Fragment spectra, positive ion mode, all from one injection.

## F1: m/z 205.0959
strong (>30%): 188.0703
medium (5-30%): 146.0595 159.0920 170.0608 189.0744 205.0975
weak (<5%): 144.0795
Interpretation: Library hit: Tryptophan; C11H12N2O2; [M+H]+; C(c1c[nH]c2ccccc12)C(N)C(=O)O. The spectrum does not separate it from O=C(O)CNCc1c[nH]c2ccccc12. It comes off at 74 s.
Peak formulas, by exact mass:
  205.0975 = precursor
  188.0703 = C11H10NO2+ (loss of NH3)
  170.0608 = C11H8NO+ (loss of H2O + NH3)
  159.0920 = C10H11N2+ (loss of CH2O2)
  146.0595 = C9H8NO+ (loss of C2H5NO)
  144.0795 = C10H10N+ (loss of CH3NO2)

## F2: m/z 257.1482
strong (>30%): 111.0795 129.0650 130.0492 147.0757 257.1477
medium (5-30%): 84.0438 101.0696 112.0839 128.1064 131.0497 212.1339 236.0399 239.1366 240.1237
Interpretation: The ion is C12H21N2O4+. Confidence 1.00. It comes off at 121 s.
Peak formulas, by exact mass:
  257.1477 = precursor
  240.1237 = C12H18NO4+ (loss of NH3)
  239.1366 = C12H19N2O3+ (loss of H2O)
  147.0757 = C5H11N2O3+
  130.0492 = C5H8NO3+
  129.0650 = C5H9N2O2+
  128.1064 = C7H14NO+
  111.0795 = C7H11O+
  101.0696 = C4H9N2O+
  84.0438 = C4H6NO+

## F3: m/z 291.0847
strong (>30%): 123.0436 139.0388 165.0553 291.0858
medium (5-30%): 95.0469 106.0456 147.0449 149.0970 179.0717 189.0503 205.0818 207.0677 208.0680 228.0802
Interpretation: The ion is C15H15O6+. Likely class: Flavonoids. Confidence 0.98. It comes off at 122 s.
Peak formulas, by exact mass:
  291.0858 = precursor
  207.0677 = C11H11O4+ (loss of C4H4O2)
  179.0717 = C10H11O3+
  165.0553 = C9H9O3+
  147.0449 = C9H7O2+
  139.0388 = C7H7O3+
  123.0436 = C7H7O2+
Ranked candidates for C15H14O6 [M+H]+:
  epicatechin, Oc1cc(O)c2c(c1)OC(c1ccc(O)c(O)c1)C(O)C2 26%
  3`,4,4`,5,7-Pentahydroxyflavan, Oc1cc(O)c2c(c1)OC(c1ccc(O)c(O)c1)CC2O 7%
  2-(2,3-dihydroxyphenyl)-3,4-dihydro-2H-chromene-3,5,7-triol, Oc1cc(O)c2c(c1)OC(c1cccc(O)c1O)C(O)C2 6%
  other 61%

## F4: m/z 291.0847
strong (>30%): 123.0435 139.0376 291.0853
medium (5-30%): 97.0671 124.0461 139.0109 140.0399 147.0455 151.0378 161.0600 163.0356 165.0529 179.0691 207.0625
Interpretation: Level 3: C15H14O6 | [M+H]+ | epicatechin or isomer | Oc1cc(O)c2c(c1)OC(c1ccc(O)c(O)c1)C(O)C2 The spectrum does not separate it from 3`,4,4`,5,7-Pentahydroxyflavan (Oc1cc(O)c2c(c1)OC(c1ccc(O)c(O)c1)CC2O). It comes off at 123 s.
Peak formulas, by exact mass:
  291.0853 = precursor
  179.0691 = C10H11O3+
  165.0529 = C9H9O3+
  161.0600 = C10H9O2+
  151.0378 = C8H7O3+
  147.0455 = C9H7O2+
  139.0376 = C7H7O3+
  123.0435 = C7H7O2+

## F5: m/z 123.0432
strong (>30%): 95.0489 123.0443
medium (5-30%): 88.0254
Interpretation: The ion is C7H7O2+. May be an in-source fragment. Confidence 0.91. It comes off at 123 s.
Peak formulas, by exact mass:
  123.0443 = precursor
  95.0489 = C6H7O+ (loss of CO)

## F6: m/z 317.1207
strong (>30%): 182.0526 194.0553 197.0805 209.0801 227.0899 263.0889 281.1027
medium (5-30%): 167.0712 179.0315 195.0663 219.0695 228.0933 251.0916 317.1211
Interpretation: C14H21O8+; most likely C14H20O8 as [M+H]+. No structure assigned. Confidence 0.94. It comes off at 137 s.
Peak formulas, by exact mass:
  317.1211 = precursor
  281.1027 = C14H17O6+ (loss of 2 H2O)
  263.0889 = C14H15O5+ (loss of 3 H2O)
  251.0916 = C13H15O5+ (loss of CH6O3)
  227.0899 = C11H15O5+ (loss of C3H6O3)
  209.0801 = C11H13O4+
  197.0805 = C10H13O4+
  195.0663 = C10H11O4+
  167.0712 = C9H11O3+

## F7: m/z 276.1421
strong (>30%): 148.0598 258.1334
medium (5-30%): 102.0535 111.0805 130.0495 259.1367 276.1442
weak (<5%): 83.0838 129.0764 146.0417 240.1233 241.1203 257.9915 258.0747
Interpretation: C12H22NO6+; most likely C12H21NO6 as [M+H]+. No structure assigned. Confidence 0.97. It comes off at 139 s.
Peak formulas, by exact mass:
  276.1442 = precursor
  258.1334 = C12H20NO5+ (loss of H2O)
  148.0598 = C5H10NO4+
  130.0495 = C5H8NO3+
  111.0805 = C7H11O+
  102.0535 = C4H8NO2+
Ranked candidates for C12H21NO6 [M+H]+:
  2-(3-hydroxyheptanoylamino)pentanedioic acid, CCCCC(O)CC(=O)NC(CCC(=O)O)C(=O)O (in silico) 10%
  CCCC(O)CCC(=O)NC(CCC(=O)O)C(=O)O (in silico) 8%
  other 82%

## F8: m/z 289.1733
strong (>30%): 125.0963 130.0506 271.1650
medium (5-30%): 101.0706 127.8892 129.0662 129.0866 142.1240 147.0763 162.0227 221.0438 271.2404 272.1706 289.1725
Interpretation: C13H25N2O5+; most likely C13H24N2O5 as [M+H]+. No structure assigned. Likely class: Carboxylic acids and derivatives. Confidence 0.92. It comes off at 153 s.
Peak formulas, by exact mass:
  289.1725 = precursor
  271.1650 = C13H23N2O4+ (loss of H2O)
  147.0763 = C5H11N2O3+
  142.1240 = C8H16NO+
  130.0506 = C5H8NO3+
  129.0662 = C5H9N2O2+
  125.0963 = C8H13O+
  101.0706 = C4H9N2O+
Ranked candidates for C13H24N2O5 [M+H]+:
  5-amino-2-(3-hydroxyoctanoylamino)-5-oxopentanoic acid, CCCCCC(O)CC(=O)NC(CCC(N)=O)C(=O)O (in silico) 17%
  CCCCC(C)(O)CC(=O)NC(CCC(N)=O)C(=O)O 6%
  other 77%

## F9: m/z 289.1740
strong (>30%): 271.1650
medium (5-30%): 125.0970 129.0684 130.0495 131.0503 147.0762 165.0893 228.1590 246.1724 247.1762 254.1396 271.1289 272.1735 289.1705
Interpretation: C13H25N2O5+; most likely C13H24N2O5 as [M+H]+. No structure assigned. Confidence 0.93. It comes off at 154 s.
Peak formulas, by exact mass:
  271.1650 = C13H23N2O4+ (loss of H2O)
  254.1396 = C13H20NO4+ (loss of H2O + NH3)
  246.1724 = C12H24NO4+ (loss of HNCO)
  228.1590 = C12H22NO3+ (loss of CH3NO2)
  165.0893 = C10H13O2+
  147.0762 = C5H11N2O3+
  130.0495 = C5H8NO3+
  129.0684 = C10H9+
  125.0970 = C8H13O+
Ranked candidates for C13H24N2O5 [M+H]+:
  5-amino-2-(3-hydroxyoctanoylamino)-5-oxopentanoic acid, CCCCCC(O)CC(=O)NC(CCC(N)=O)C(=O)O (in silico) 17%
  CCCCC(C)(O)CC(=O)NC(CCC(N)=O)C(=O)O 6%
  other 77%

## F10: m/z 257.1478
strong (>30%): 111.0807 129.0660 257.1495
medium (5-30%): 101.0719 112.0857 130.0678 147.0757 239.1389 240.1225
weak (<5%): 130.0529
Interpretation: C12H21N2O4+; most likely C12H20N2O4 as [M+H]+. No structure assigned. Confidence 0.98. It comes off at 167 s.
Peak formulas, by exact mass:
  257.1495 = precursor
  240.1225 = C12H18NO4+ (loss of NH3)
  239.1389 = C12H19N2O3+ (loss of H2O)
  147.0757 = C5H11N2O3+
  129.0660 = C5H9N2O2+
  111.0807 = C7H11O+
  101.0719 = C4H9N2O+
Ranked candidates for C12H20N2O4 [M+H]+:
  N(2)-[(2E)-3-methylhex-2-enoyl]-glutamine, CCCC(C)=CC(=O)NC(CCC(N)=O)C(=O)O 30%
  other 70%

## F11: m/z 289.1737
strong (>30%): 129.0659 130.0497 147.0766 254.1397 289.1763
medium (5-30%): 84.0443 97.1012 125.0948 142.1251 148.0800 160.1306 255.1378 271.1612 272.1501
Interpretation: C13H25N2O5+; most likely C13H24N2O5 as [M+H]+. No structure assigned. Likely class: Carboxylic acids and derivatives. Confidence 0.95. It comes off at 167 s.
Peak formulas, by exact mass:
  289.1763 = precursor
  272.1501 = C13H22NO5+ (loss of NH3)
  254.1397 = C13H20NO4+ (loss of H2O + NH3)
  147.0766 = C5H11N2O3+
  130.0497 = C5H8NO3+
  129.0659 = C5H9N2O2+
  125.0948 = C8H13O+
  97.1012 = C7H13+
  84.0443 = C4H6NO+
Ranked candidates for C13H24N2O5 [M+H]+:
  5-amino-2-(3-hydroxyoctanoylamino)-5-oxopentanoic acid, CCCCCC(O)CC(=O)NC(CCC(N)=O)C(=O)O (in silico) 18%
  CCCCC(C)(O)CC(=O)NC(CCC(N)=O)C(=O)O 6%
  other 76%

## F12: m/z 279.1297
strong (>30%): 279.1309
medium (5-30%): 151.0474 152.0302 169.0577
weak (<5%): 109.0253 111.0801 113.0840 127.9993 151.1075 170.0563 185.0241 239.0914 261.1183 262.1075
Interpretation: C12H20N2NaO4+; most likely C12H20N2O4 as [M+Na]+. No structure assigned. This ion alone may not settle the call. Confidence 0.91. It comes off at 170 s.
Peak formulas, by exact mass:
  279.1309 = precursor
  262.1075 = C12H17NNaO4+ (loss of NH3)
  261.1183 = C12H18N2NaO3+ (loss of H2O)
  169.0577 = C5H10N2NaO3+
  152.0302 = C5H7NNaO3+
  151.1075 = C5H15N2O3+
  151.0474 = C5H8N2NaO2+
  127.9993 = C4H2NO4+
  111.0801 = C7H11O+

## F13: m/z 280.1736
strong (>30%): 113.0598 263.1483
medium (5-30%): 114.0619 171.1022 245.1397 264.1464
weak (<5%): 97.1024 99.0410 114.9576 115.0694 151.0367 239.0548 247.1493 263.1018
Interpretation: C12H26NO6+; most likely C12H22O6 as [M+NH4]+. No structure assigned. Confidence 0.95. It comes off at 182 s.
Peak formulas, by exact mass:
  264.1464 = C11H22NO6+ (loss of CH4)
  263.1483 = C12H23O6+ (loss of NH3)
  245.1397 = C12H21O5+ (loss of H2O + NH3)
  171.1022 = C9H15O3+
  113.0598 = C6H9O2+
Ranked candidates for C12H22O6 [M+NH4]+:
  C=C(C)C(=O)OCCOCCOCCOCCO 15%
  CC=CC(=O)OCCOCCOCCOCCO 8%
  O=C(OCCOCCOCCOCCO)C1CC1 (in silico) 5%
  CC(=O)CCCC(=O)OCCOCCOCCO (in silico) 3%
  other 69%

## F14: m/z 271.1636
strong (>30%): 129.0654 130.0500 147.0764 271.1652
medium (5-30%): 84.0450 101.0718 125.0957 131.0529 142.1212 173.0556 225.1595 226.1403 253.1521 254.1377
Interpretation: The ion is C13H23N2O4+. Confidence 1.00. It comes off at 186 s.
Peak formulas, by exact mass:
  271.1652 = precursor
  254.1377 = C13H20NO4+ (loss of NH3)
  253.1521 = C13H21N2O3+ (loss of H2O)
  225.1595 = C12H21N2O2+ (loss of CH2O2)
  173.0556 = C6H9N2O4+ (loss of C7H14)
  147.0764 = C5H11N2O3+
  142.1212 = C8H16NO+
  130.0500 = C5H8NO3+
  129.0654 = C5H9N2O2+
  125.0957 = C8H13O+
  101.0718 = C4H9N2O+
  84.0450 = C4H6NO+

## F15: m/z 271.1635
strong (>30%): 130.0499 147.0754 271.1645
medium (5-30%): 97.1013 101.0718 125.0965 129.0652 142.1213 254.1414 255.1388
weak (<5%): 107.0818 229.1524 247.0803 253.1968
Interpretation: The ion is C13H23N2O4+. Likely class: Carboxylic acids and derivatives. Confidence 1.00. It comes off at 188 s.
Peak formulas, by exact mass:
  271.1645 = precursor
  254.1414 = C13H20NO4+ (loss of NH3)
  229.1524 = C11H21N2O3+ (loss of C2H2O)
  147.0754 = C5H11N2O3+
  142.1213 = C8H16NO+
  130.0499 = C5H8NO3+
  129.0652 = C5H9N2O2+
  125.0965 = C8H13O+
  107.0818 = C3H11N2O2+
  101.0718 = C4H9N2O+
  97.1013 = C7H13+

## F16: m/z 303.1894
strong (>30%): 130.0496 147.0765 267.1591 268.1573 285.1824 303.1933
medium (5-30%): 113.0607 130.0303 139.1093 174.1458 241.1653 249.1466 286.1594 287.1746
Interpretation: C14H27N2O5+; most likely C14H26N2O5 as [M+H]+. No structure assigned. Likely class: Carboxylic acids and derivatives. Confidence 0.92. It comes off at 189 s.
Peak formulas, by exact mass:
  303.1933 = precursor
  285.1824 = C14H25N2O4+ (loss of H2O)
  268.1573 = C14H22NO4+ (loss of H2O + NH3)
  249.1466 = C10H21N2O5+ (loss of C4H6)
  147.0765 = C5H11N2O3+
  130.0496 = C5H8NO3+
  113.0607 = C6H9O2+

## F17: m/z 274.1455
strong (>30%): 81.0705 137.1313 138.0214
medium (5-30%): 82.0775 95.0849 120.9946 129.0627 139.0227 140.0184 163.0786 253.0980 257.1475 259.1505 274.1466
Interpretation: C13H24NO3S+; most likely C13H23NO3S as [M+H]+. No structure assigned. Confidence 0.95. It comes off at 202 s.
Peak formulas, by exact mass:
  274.1466 = precursor
  163.0786 = C7H15O2S+
  140.0184 = C6H6NOS+
  138.0214 = C3H8NO3S+
  137.1313 = C10H17+
  120.9946 = C3H5O3S+
  95.0849 = C7H11+
  81.0705 = C6H9+
Ranked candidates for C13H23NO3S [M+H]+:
  CC1(C)C2CCC1(C)C(NC(=O)CS(C)(=O)=O)C2 (in silico) 14%
  other 86%

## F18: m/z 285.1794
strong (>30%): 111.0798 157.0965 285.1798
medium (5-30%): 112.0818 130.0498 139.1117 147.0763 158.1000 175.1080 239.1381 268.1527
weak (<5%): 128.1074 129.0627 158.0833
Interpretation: C14H25N2O4+; most likely C14H24N2O4 as [M+H]+. No structure assigned. Likely class: Carboxylic acids and derivatives. Confidence 0.93. It comes off at 214 s.
Peak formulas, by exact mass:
  285.1798 = precursor
  268.1527 = C14H22NO4+ (loss of NH3)
  239.1381 = C12H19N2O3+ (loss of C2H6O)
  175.1080 = C7H15N2O3+
  157.0965 = C7H13N2O2+
  147.0763 = C5H11N2O3+
  139.1117 = C9H15O+
  130.0498 = C5H8NO3+
  128.1074 = C7H14NO+
  111.0798 = C7H11O+

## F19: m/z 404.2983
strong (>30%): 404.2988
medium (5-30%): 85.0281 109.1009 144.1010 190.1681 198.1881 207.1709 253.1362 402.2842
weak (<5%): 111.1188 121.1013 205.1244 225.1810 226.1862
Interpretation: acylcarnitine; CAR 14:0;O2; C21H41NO6; [M+H]+. It comes off at 241 s.
Peak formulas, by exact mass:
  404.2988 = precursor
  205.1244 = C13H17O2+
  144.1010 = C7H14NO2+
  121.1013 = C9H13+
  109.1009 = C8H13+
  85.0281 = C4H5O2+

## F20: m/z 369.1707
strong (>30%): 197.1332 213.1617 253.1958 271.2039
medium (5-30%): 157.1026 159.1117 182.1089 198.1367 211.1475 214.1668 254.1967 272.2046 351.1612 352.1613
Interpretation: Tentative: dehydroepiandrosterone sulfate (C19H28O5S, [M+H]+), CC12CCC3C(CC=C4CC(OS(=O)(=O)O)CCC43C)C1CCC2=O, or a close isomer. It comes off at 243 s.
Peak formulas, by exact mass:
  351.1612 = C19H27O4S+ (loss of H2O)
  271.2039 = C19H27O+ (loss of H2O4S)
  253.1958 = C16H29S+
  213.1617 = C16H21+
  211.1475 = C16H19+
  197.1332 = C15H17+
  157.1026 = C12H13+

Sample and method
Sample origin: Homo sapiens
MS platform: maXis
Time: Week 3
Method: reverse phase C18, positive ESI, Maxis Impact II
Material: skin swab, armpit
Clinical group: healthy
Project: Lululemon clothes study
